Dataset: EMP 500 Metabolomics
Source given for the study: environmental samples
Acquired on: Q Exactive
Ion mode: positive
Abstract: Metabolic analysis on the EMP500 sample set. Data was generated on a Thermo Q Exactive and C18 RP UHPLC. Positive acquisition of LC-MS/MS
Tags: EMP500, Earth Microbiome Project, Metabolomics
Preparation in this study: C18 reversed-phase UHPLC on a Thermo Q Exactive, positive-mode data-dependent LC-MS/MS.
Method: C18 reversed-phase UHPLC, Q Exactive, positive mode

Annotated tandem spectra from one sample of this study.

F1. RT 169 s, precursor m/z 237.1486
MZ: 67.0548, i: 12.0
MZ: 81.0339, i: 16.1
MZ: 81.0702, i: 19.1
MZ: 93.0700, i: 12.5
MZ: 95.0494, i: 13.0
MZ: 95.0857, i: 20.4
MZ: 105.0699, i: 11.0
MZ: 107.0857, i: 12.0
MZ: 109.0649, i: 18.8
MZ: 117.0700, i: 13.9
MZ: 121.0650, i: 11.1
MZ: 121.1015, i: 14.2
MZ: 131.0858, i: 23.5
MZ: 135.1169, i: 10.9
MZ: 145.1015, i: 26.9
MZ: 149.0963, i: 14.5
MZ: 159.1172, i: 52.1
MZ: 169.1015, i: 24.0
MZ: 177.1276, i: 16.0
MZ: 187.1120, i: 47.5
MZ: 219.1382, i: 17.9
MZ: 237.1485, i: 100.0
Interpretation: Ion formula C14H21O3+; adduct and structure open. Confidence 1.00.
Peak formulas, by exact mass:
- 237.1485 C14H21O3+ precursor
- 219.1382 C14H19O2+ loss of H2O
- 187.1120 C13H15O+ loss of CH6O2
- 177.1276 C12H17O+ loss of C2H4O2
- 169.1015 C13H13+ loss of CH8O3
- 159.1172 C12H15+ loss of C2H6O3
- 149.0963 C10H13O+ loss of C4H8O2
- 145.1015 C11H13+ loss of C3H8O3
- 135.1169 C10H15+ loss of C4H6O3
- 131.0858 C10H11+ loss of C4H10O3
- 121.1015 C9H13+ loss of C5H8O3
- 121.0650 C8H9O+ loss of C6H12O2
- 117.0700 C9H9+ loss of C5H12O3
- 109.0649 C7H9O+ loss of C7H12O2
- 107.0857 C8H11+ loss of C6H10O3
- 105.0699 C8H9+ loss of C6H12O3
- 95.0857 C7H11+ loss of C7H10O3
- 95.0494 C6H7O+ loss of C8H14O2
- 93.0700 C7H9+ loss of C7H12O3
- 81.0702 C6H9+ loss of C8H12O3
- 81.0339 C5H5O+ loss of C9H16O2
- 67.0548 C5H7+ loss of C9H14O3

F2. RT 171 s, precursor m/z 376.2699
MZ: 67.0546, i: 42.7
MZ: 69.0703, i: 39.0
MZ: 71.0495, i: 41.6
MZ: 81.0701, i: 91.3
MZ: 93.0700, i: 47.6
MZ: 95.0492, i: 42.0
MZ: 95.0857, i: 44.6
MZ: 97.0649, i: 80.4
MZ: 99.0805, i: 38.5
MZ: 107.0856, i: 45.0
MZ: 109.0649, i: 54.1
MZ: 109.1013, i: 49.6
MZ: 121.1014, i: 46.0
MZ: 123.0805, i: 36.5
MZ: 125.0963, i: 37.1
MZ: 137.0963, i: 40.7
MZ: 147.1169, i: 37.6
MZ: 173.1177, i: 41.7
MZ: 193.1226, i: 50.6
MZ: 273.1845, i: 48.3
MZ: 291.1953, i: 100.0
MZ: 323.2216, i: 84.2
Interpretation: Ion formula C19H38NO6+; adduct and structure open. Confidence 1.00.
Peak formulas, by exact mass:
- 323.2216 C19H31O4+ loss of 2 H2O + NH3
- 291.1953 C18H27O3+ loss of CH11NO3
- 273.1845 C18H25O2+ loss of CH13NO4
- 193.1226 C12H17O2+ loss of C7H21NO4
- 173.1177 C9H17O3+
- 147.1169 C11H15+
- 137.0963 C9H13O+
- 125.0963 C8H13O+
- 123.0805 C8H11O+
- 121.1014 C9H13+
- 109.1013 C8H13+
- 109.0649 C7H9O+
- 107.0856 C8H11+
- 99.0805 C6H11O+
- 97.0649 C6H9O+
- 95.0857 C7H11+
- 95.0492 C6H7O+
- 93.0700 C7H9+
- 81.0701 C6H9+
- 71.0495 C4H7O+
- 69.0703 C5H9+
- 67.0546 C5H7+

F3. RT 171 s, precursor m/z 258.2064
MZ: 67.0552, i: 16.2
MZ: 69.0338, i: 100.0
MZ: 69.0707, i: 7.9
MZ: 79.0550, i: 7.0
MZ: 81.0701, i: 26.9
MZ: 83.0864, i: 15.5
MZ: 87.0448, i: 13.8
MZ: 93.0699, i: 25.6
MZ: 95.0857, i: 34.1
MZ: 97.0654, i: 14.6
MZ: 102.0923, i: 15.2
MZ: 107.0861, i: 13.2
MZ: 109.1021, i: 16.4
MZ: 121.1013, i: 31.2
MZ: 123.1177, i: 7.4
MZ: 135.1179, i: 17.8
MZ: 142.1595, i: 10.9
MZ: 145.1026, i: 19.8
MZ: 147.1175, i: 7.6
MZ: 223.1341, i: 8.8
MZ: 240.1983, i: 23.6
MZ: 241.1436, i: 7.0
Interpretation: Likely formula C14H24O3 ([M+NH4]+, ion C14H28NO3+). Confidence 0.88.
Peak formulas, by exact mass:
- 147.1175 C11H15+ loss of C3H13NO3
- 135.1179 C10H15+ loss of C4H13NO3
- 123.1177 C9H15+ loss of C5H13NO3
- 121.1013 C9H13+ loss of C5H15NO3
- 109.1021 C8H13+ loss of C6H15NO3
- 107.0861 C8H11+ loss of C6H17NO3
- 97.0654 C6H9O+ loss of C8H19NO2
- 95.0857 C7H11+ loss of C7H17NO3
- 93.0699 C7H9+ loss of C7H19NO3
- 87.0448 C4H7O2+ loss of C10H21NO
- 83.0864 C6H11+ loss of C8H17NO3
- 81.0701 C6H9+ loss of C8H19NO3
- 79.0550 C6H7+ loss of C8H21NO3
- 69.0707 C5H9+ loss of C9H19NO3
- 69.0338 C4H5O+ loss of C10H23NO2
- 67.0552 C5H7+ loss of C9H21NO3
